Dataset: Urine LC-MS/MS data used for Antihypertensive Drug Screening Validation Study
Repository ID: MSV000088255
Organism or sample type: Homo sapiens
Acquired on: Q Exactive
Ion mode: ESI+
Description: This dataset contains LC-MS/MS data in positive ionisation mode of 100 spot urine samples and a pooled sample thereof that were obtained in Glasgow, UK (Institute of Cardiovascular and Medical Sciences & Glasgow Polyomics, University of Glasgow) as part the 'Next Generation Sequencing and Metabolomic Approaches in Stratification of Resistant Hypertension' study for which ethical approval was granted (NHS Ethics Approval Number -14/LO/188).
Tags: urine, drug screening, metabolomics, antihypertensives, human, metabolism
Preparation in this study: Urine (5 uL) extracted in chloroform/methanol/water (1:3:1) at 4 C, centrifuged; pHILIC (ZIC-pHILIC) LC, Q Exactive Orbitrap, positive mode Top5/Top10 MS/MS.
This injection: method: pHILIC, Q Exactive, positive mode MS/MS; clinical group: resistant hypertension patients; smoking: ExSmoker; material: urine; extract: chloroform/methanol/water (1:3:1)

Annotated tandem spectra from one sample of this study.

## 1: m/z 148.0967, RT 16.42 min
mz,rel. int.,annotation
56.0497,95,C3H6N+ (loss of C3H8O3)
64.9273,73,
68.0498,185,C4H6N+ (loss of C2H8O3)
82.0654,178,C5H8N+ (loss of CH6O3)
86.0597,116,C4H8NO+ (loss of C2H6O2)
94.0650,231,C6H8N+ (loss of 3 H2O)
100.0754,68,C5H10NO+ (loss of CH4O2)
112.0760,119,C6H10NO+ (loss of 2 H2O)
130.0868,118,C6H12NO2+ (loss of H2O)
148.0971,999,C6H14NO3+ precursor
ID: C6H13NO3, [M+H]+: Fagomine or an isomer (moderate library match). OCC1NCCC(O)C1O. (Organoheterocyclic compounds / Piperidines)

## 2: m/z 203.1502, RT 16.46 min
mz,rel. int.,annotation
70.0651,999,C4H8N+
71.0606,349,C3H7N2+
84.0809,45,
88.0872,160,C3H10N3+
115.0873,52,C5H11N2O+ (loss of C3H8N2O)
116.0711,210,C5H10NO2+ (loss of C3H9N3)
133.0975,53,C5H13N2O2+ (loss of C3H6N2)
158.1285,127,C7H16N3O+ (loss of CH3NO)
172.1067,78,
203.1516,720,C8H19N4O2+ precursor
ID: Level 2: Symmetric dimethylarginine | C8H18N4O2 | [M+H]+ | CN=C(NC)NCCCC(N)C(=O)O Could also be N,N-dimethylarginine (CN(C)C(=N)NCCCC(N)C(=O)O). Belongs to Organic acids and derivatives > Carboxylic acids and derivatives.

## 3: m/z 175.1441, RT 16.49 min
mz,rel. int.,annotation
56.0497,58,C3H6N+
67.0546,69,C5H7+
70.0649,34,
84.0810,999,C5H10N+ (loss of C3H9NO2)
85.0642,33,C5H9O+ (loss of C3H10N2O)
130.0867,316,C6H12NO2+ (loss of C2H7N)
130.1217,86,C7H16NO+ (loss of CH3NO)
175.1447,270,C8H19N2O2+ precursor
ID: Neutral formula C8H18N2O2 ([M+H]+); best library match N6,N6-Dimethyllysine, SMILES C(N)(CCCCN(C)C)C(=O)O. (Organic acids and derivatives / Carboxylic acids and derivatives)

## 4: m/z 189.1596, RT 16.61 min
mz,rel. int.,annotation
56.0499,64,C3H6N+
60.0811,210,C3H10N+ protonated trimethylamine
67.0545,79,C5H7+
84.0811,999,C5H10N+
130.0868,311,C6H12NO2+ (loss of C3H9N)
144.1389,24,C8H18NO+ (loss of CH3NO)
189.1596,357,C9H21N2O2+ precursor
ID: [M+H]+, C9H20N2O2, C[N+](C)(C)CCCCC(N)C(=O)[O-], Nepsilon,nepsilon,nepsilon-trimethyllysine [level 2]. Compound class: Carboxylic acids and derivatives.

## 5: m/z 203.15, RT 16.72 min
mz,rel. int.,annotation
70.0651,999,C4H8N+
71.0607,281,C3H7N2+
84.0810,165,
88.0871,150,C3H10N3+
112.1118,173,
116.0711,197,C5H10NO2+ (loss of C3H9N3)
129.1392,145,
158.1286,121,C7H16N3O+ (loss of CH3NO)
172.1075,110,C7H14N3O2+ (loss of CH5N)
203.1490,660,C8H19N4O2+ precursor
ID: Neutral formula C8H18N4O2 ([M+H]+); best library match Symmetric dimethylarginine, SMILES CN=C(NC)NCCCC(N)C(=O)O. Could also be N,N-dimethylarginine (CN(C)C(=N)NCCCC(N)C(=O)O). (Carboxylic acids and derivatives)

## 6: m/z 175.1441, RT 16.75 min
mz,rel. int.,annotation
56.0497,57,C3H6N+
67.0543,65,C5H7+
70.0649,79,
84.0810,999,C5H10N+ (loss of C3H9NO2)
85.0642,15,C5H9O+ (loss of C3H10N2O)
116.0710,14,
130.0867,247,C6H12NO2+ (loss of C2H7N)
130.1219,100,C7H16NO+ (loss of CH3NO)
168.8725,16,
175.1446,292,C8H19N2O2+ precursor
ID: Neutral formula C8H18N2O2 ([M+H]+); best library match N6,N6-Dimethyllysine, SMILES CN(C)CCCCC(N)C(=O)O. Class: Organic acids and derivatives > Carboxylic acids and derivatives.

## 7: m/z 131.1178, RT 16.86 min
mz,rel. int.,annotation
55.0546,35,C4H7+ (loss of C2H8N2O)
57.0034,15,
60.0447,30,C2H6NO+ (loss of C4H9N)
71.8950,16,
72.0445,155,C3H6NO+ (loss of C3H9N)
72.0810,883,C4H10N+ (loss of C2H5NO)
114.0910,999,C6H12NO+ (loss of NH3)
131.1172,96,C6H15N2O+ precursor
ID: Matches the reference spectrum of N-acetylputrescine. Formula C6H14N2O, ion [M+H]+, structure CC(=O)NCCCCN. Compound class: Organic acids and derivatives / Carboximidic acids and derivatives.

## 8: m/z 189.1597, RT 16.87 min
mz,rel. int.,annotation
56.0499,65,C3H6N+
58.0655,42,
60.0810,223,C3H10N+ protonated trimethylamine
67.0545,62,C5H7+
84.0810,999,C5H10N+
107.0603,11,
130.0867,336,C6H12NO2+ (loss of C3H9N)
144.1389,13,C8H18NO+ (loss of CH3NO)
189.1596,465,C9H21N2O2+ precursor
ID: Level 2: Nepsilon,nepsilon,nepsilon-trimethyllysine | C9H20N2O2 | [M+H]+ | O=C([O-])C(N)CCCC[N+](C)(C)C. Compound class: Organic acids and derivatives / Carboxylic acids and derivatives.

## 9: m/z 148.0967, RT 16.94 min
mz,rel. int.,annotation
56.0498,89,C3H6N+ (loss of C3H8O3)
62.9819,66,
64.9275,83,
68.0498,182,C4H6N+ (loss of C2H8O3)
82.0654,155,C5H8N+ (loss of CH6O3)
86.0596,130,C4H8NO+ (loss of C2H6O2)
94.0650,240,C6H8N+ (loss of 3 H2O)
112.0760,129,C6H10NO+ (loss of 2 H2O)
130.0866,93,C6H12NO2+ (loss of H2O)
148.0971,999,C6H14NO3+ precursor
ID: C6H13NO3, [M+H]+: Fagomine or an isomer (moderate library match). OCC1NCCC(O)C1O. (Organoheterocyclic compounds / Piperidines)

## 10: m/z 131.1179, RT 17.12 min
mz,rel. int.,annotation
55.0543,23,C4H7+ (loss of C2H8N2O)
55.9754,15,
60.0447,40,C2H6NO+ (loss of C4H9N)
62.9288,17,
72.0445,155,C3H6NO+ (loss of C3H9N)
72.0805,936,C4H10N+ (loss of C2H5NO)
98.0186,16,
114.0911,999,C6H12NO+ (loss of NH3)
131.1174,132,C6H15N2O+ precursor
ID: [M+H]+, C6H14N2O, CC(=O)NCCCCN, N-acetylputrescine [level 2] Isomers are not excluded. (Carboximidic acids and derivatives)

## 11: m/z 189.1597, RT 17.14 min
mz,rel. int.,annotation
56.0497,30,C3H6N+
58.0655,24,
60.0810,182,C3H10N+ protonated trimethylamine
62.9819,25,
66.0344,17,
67.0544,66,C5H7+
84.0809,999,C5H10N+
107.0603,33,
130.0865,334,C6H12NO2+ (loss of C3H9N)
189.1589,453,C9H21N2O2+ precursor
ID: [M+H]+ of Nepsilon,nepsilon,nepsilon-trimethyllysine (C9H20N2O2); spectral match. C(CC[N+](C)(C)C)CC(N)C(=O)[O-]. Class: Organic acids and derivatives / Carboxylic acids and derivatives.

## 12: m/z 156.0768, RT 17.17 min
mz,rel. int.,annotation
82.0525,64,
83.0601,333,C4H7N2+ (loss of C2H3NO2)
93.0444,197,C5H5N2+ (loss of CH5NO2)
95.0600,159,C5H7N2+ (loss of CH3NO2)
110.0717,999,C5H8N3+ histidine immonium
156.0778,199,C6H10N3O2+ precursor
ID: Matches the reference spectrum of histidine. Formula C6H9N3O2, ion [M+H]+, structure NC(Cc1c[nH]cn1)C(=O)O. Stereochemistry is not determined. Compound class: Organic acids and derivatives > Carboxylic acids and derivatives.

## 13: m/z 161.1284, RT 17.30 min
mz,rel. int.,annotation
56.0496,53,C3H6N+
67.0544,15,C5H7+ (loss of C2H10N2O2)
72.0810,940,
84.0809,999,C5H10N+ (loss of C2H7NO2)
98.0969,33,C6H12N+ (loss of CH5NO2)
116.1066,12,C6H14NO+ (loss of CH3NO)
130.0864,174,C6H12NO2+ (loss of CH5N)
144.1026,207,C7H14NO2+ (loss of NH3)
161.1291,87,C7H17N2O2+ precursor
ID: C7H16N2O2, [M+H]+: N-Methyllysine or an isomer (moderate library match). CNCCCCC(N)C(=O)O. Class: Organic acids and derivatives > Carboxylic acids and derivatives.

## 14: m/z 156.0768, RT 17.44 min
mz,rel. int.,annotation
56.0497,56,C3H6N+
63.0412,29,
66.9696,35,
82.0525,53,
83.0600,261,C4H7N2+ (loss of C2H3NO2)
93.0444,196,C5H5N2+ (loss of CH5NO2)
95.0600,67,C5H7N2+ (loss of CH3NO2)
110.0716,999,C5H8N3+ histidine immonium
156.0777,207,C6H10N3O2+ precursor
ID: Putatively histidine (C6H9N3O2, [M+H]+): NC(Cc1c[nH]cn1)C(=O)O. Compound class: Organic acids and derivatives > Carboxylic acids and derivatives.

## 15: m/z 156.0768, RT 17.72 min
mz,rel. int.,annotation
56.0498,35,C3H6N+
81.0447,41,C4H5N2+ (loss of C2H5NO2)
82.0525,123,
83.0602,217,C4H7N2+ (loss of C2H3NO2)
93.0444,159,C5H5N2+ (loss of CH5NO2)
95.0600,45,C5H7N2+ (loss of CH3NO2)
110.0718,999,C5H8N3+ histidine immonium
114.0657,36,
149.8476,30,
156.0778,158,C6H10N3O2+ precursor
ID: Putatively histidine (C6H9N3O2, [M+H]+): NC(Cc1c[nH]cn1)C(=O)O. Belongs to Carboxylic acids and derivatives.

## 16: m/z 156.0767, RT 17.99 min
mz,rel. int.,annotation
56.0497,34,C3H6N+
70.0649,32,
81.0453,35,C4H5N2+ (loss of C2H5NO2)
82.0525,57,
83.0601,301,C4H7N2+ (loss of C2H3NO2)
87.8952,29,
93.0444,196,C5H5N2+ (loss of CH5NO2)
95.0600,79,C5H7N2+ (loss of CH3NO2)
110.0717,999,C5H8N3+ histidine immonium
156.0778,159,C6H10N3O2+ precursor
ID: Neutral formula C6H9N3O2 ([M+H]+); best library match histidine, SMILES NC(Cc1c[nH]cn1)C(=O)O. Stereochemistry is not determined. Compound class: Organic acids and derivatives > Carboxylic acids and derivatives.

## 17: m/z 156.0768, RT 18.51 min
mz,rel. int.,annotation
56.0497,60,C3H6N+
58.0651,57,
82.0525,52,
83.0605,340,C4H7N2+ (loss of C2H3NO2)
93.0453,96,C5H5N2+ (loss of CH5NO2)
95.0609,66,C5H7N2+ (loss of CH3NO2)
110.0715,999,C5H8N3+ histidine immonium
156.0797,231,
ID: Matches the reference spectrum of histidine. Formula C6H9N3O2, ion [M+H]+, structure NC(Cc1c[nH]cn1)C(=O)O. Belongs to Carboxylic acids and derivatives.

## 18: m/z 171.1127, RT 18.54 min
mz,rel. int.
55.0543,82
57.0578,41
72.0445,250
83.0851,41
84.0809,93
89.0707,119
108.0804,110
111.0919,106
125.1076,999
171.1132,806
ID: Not annotated.

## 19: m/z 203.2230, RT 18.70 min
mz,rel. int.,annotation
58.0655,144,C3H8N+
70.0655,133,C4H8N+
72.0810,77,C4H10N+
84.0808,882,C5H10N+
88.0870,22,
112.1115,999,
116.0710,26,
128.9539,101,
129.1388,861,C7H17N2+ (loss of C3H10N2)
203.2226,288,C10H27N4+ precursor
ID: [M+H]+, C10H26N4, N(CCCN)CCCCNCCCN, Spermine [level 2]. Compound class: Organic nitrogen compounds / Organonitrogen compounds.

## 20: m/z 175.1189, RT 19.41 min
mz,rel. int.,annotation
60.0559,224,
70.0651,999,C4H8N+
71.0491,12,C4H7O+
72.0804,32,C4H10N+
84.0802,25,
112.0869,12,C5H10N3+ (loss of CH5NO2)
116.0711,172,C5H10NO2+ (loss of CH5N3)
130.0980,86,C5H12N3O+ (loss of CH3NO)
158.0926,68,C6H12N3O2+ (loss of NH3)
175.1185,369,C6H15N4O2+ precursor
ID: [M+H]+, C6H14N4O2, N=C(N)NCCCC(N)C(=O)O, Arginine [level 2]. Class: Carboxylic acids and derivatives.

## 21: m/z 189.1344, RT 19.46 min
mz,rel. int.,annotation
56.0498,55,C3H6N+
60.0558,56,
62.9819,62,
67.0539,57,C5H7+
84.0810,999,C5H10N+
87.9219,54,
105.0917,52,
130.0853,123,C6H12NO2+ (loss of CH5N3)
144.1127,140,C6H14N3O+ (loss of CH3NO)
189.1349,636,C7H17N4O2+ precursor
ID: C7H16N4O2, [M+H]+: Homoarginine or an isomer (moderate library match). N=C(N)NCCCCC(N)C(=O)O. Class: Carboxylic acids and derivatives.

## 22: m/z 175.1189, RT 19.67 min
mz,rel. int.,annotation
60.0559,235,
70.0650,999,C4H8N+
72.0804,28,C4H10N+
84.0809,79,
112.0870,20,C5H10N3+ (loss of CH5NO2)
114.0657,18,
116.0709,152,C5H10NO2+ (loss of CH5N3)
130.0980,79,C5H12N3O+ (loss of CH3NO)
158.0926,65,C6H12N3O2+ (loss of NH3)
175.1185,376,C6H15N4O2+ precursor
ID: [M+H]+ of Arginine (C6H14N4O2); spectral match. N=C(N)NCCCC(N)C(=O)O. Belongs to Organic acids and derivatives / Carboxylic acids and derivatives.

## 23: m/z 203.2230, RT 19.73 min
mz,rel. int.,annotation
58.0656,162,C3H8N+
70.0654,77,C4H8N+
72.0810,101,C4H10N+
84.0809,999,C5H10N+
100.1067,17,
112.1117,981,
118.9967,17,
128.9529,121,
129.1389,859,C7H17N2+ (loss of C3H10N2)
203.2233,181,C10H27N4+ precursor
ID: C10H26N4, seen as [M+H]+. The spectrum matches Spermine, NCCCNCCCCNCCCN (MSI level 2). Class: Organonitrogen compounds.

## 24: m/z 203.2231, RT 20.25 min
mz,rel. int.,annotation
58.0656,145,C3H8N+
68.9182,22,
70.0654,75,C4H8N+
72.0810,37,C4H10N+
84.0809,999,C5H10N+
99.9520,20,
112.1115,965,
128.9541,145,
129.1389,847,C7H17N2+ (loss of C3H10N2)
203.2225,272,C10H27N4+ precursor
ID: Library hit: Spermine; C10H26N4; [M+H]+; C(CCN)NCCCCNCCCN. Compound class: Organic nitrogen compounds / Organonitrogen compounds.

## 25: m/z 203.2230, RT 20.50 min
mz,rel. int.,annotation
55.0546,21,
58.0656,155,C3H8N+
70.0649,78,C4H8N+
72.0810,83,C4H10N+
84.0809,999,C5H10N+
96.9913,20,
112.1116,942,
128.9542,107,
129.1389,851,C7H17N2+ (loss of C3H10N2)
203.2229,232,C10H27N4+ precursor
ID: Spermine, C10H26N4, [M+H]+, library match (level 2). SMILES NCCCNCCCCNCCCN. (Organic nitrogen compounds / Organonitrogen compounds)

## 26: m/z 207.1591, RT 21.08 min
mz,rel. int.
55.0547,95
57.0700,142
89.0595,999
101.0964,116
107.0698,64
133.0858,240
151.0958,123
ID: Not annotated.

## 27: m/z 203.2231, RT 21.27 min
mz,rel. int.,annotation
58.0655,160,C3H8N+
70.0655,73,C4H8N+
72.0810,30,C4H10N+
84.0809,939,C5H10N+
112.1116,999,
128.9537,142,
129.1388,901,C7H17N2+ (loss of C3H10N2)
203.2222,231,C10H27N4+ precursor
ID: [M+H]+ of Spermine (C10H26N4); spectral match. NCCCNCCCCNCCCN Stereochemistry is not determined. (Organonitrogen compounds)

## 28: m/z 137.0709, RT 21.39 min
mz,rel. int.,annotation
53.0389,16,C4H5+ (loss of C3H4N2O)
65.0387,20,C5H5+ (loss of C2H4N2O)
67.0544,16,C5H7+ (loss of C2H2N2O)
78.0338,17,C5H4N+ (loss of C2H5NO)
92.0497,27,C6H6N+ (loss of CH3NO)
93.0575,28,
94.0650,330,C6H8N+ (loss of HNCO)
96.0444,72,C5H6NO+ (loss of C2H3N)
110.0598,124,C6H8NO+ (loss of HCN)
137.0715,999,C7H9N2O+ precursor
ID: Level 2: 1-Methylnicotinamide | C7H9N2O | [M]+ | C[n+]1cccc(C(N)=O)c1. Compound class: Pyridines and derivatives.

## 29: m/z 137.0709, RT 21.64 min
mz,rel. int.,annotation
53.0389,18,C4H5+ (loss of C3H4N2O)
65.0388,31,C5H5+ (loss of C2H4N2O)
67.0544,25,C5H7+ (loss of C2H2N2O)
78.0337,18,C5H4N+ (loss of C2H5NO)
92.0496,26,C6H6N+ (loss of CH3NO)
93.0572,21,
94.0650,352,C6H8N+ (loss of HNCO)
96.0443,81,C5H6NO+ (loss of C2H3N)
110.0598,121,C6H8NO+ (loss of HCN)
137.0714,999,C7H9N2O+ precursor
ID: Putatively 1-Methylnicotinamide (C7H9N2O, [M]+): C[n+]1cccc(C(N)=O)c1. Belongs to Organoheterocyclic compounds / Pyridines and derivatives.

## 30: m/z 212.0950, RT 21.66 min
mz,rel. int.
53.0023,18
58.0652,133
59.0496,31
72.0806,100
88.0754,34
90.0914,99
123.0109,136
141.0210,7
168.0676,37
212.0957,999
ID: Unassigned.
